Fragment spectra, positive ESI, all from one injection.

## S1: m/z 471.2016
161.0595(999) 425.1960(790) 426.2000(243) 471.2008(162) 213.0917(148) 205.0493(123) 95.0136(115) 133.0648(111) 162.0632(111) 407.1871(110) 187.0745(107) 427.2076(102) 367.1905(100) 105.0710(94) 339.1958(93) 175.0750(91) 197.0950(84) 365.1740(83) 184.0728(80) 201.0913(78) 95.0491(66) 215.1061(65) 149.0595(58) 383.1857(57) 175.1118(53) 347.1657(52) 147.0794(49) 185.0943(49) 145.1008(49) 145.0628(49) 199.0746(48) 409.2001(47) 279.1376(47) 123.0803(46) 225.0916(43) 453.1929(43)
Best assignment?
Level 3: C26H30O8 | [M+H]+ | Limonin or isomer | CC1(C)OC2CC(=O)OCC23C1CC(=O)C1(C)C3CCC2(C)C(c3ccoc3)OC(=O)C3OC321. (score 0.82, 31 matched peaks). Retention 3.7 min.
Fragment ions: m/z 471.2008 precursor; m/z 425.1960 C25H29O6+; m/z 409.2001 C25H29O5+; m/z 383.1857 C23H27O5+; m/z 367.1905 C23H27O4+; m/z 365.1740 C23H25O4+; m/z 339.1958 C22H27O3+; m/z 279.1376 C19H19O2+; m/z 215.1061 C14H15O2+; m/z 213.0917 C14H13O2+; m/z 205.0493 C11H9O4+; m/z 201.0913 C13H13O2+; m/z 197.0950 C14H13O+; m/z 187.0745 C12H11O2+; m/z 175.0750 C11H11O2+; m/z 161.0595 C10H9O2+; m/z 149.0595 C9H9O2+; m/z 147.0794 C10H11O+; m/z 133.0648 C9H9O+; m/z 95.0491 C6H7O+; m/z 95.0136 C5H3O2+

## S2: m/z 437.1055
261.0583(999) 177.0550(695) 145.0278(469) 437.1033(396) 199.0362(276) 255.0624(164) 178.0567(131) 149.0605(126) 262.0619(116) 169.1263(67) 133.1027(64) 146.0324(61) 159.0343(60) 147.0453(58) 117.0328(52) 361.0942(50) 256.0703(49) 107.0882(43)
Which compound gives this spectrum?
C18H22NaO11+; most likely C18H22O11 as [M+Na]+. No structure assigned. Retention 3.8 min.
Fragment ions: m/z 437.1033 precursor; m/z 261.0583 C8H14NaO8+; m/z 255.0624 C13H12NaO4+; m/z 199.0362 C10H8NaO3+; m/z 177.0550 C10H9O3+; m/z 149.0605 C9H9O2+; m/z 145.0278 C9H5O2+; m/z 117.0328 C8H5O+

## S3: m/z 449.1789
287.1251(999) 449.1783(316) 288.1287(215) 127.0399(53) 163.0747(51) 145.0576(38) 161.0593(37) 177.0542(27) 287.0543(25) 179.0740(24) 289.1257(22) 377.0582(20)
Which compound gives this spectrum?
C21H30NaO9+; most likely C21H30O9 as [M+Na]+. No structure assigned. Retention 3.8 min.
Fragment ions: m/z 449.1783 precursor; m/z 287.1251 C15H20NaO4+; m/z 163.0747 C10H11O2+

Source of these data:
Source given for the study: food metagenome
MS platform: maXis
Extract: ethanol
Method: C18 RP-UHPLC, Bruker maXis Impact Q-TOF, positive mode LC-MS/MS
Material: food and beverage
Data set: Global Foodomics dataset 3500
Accession: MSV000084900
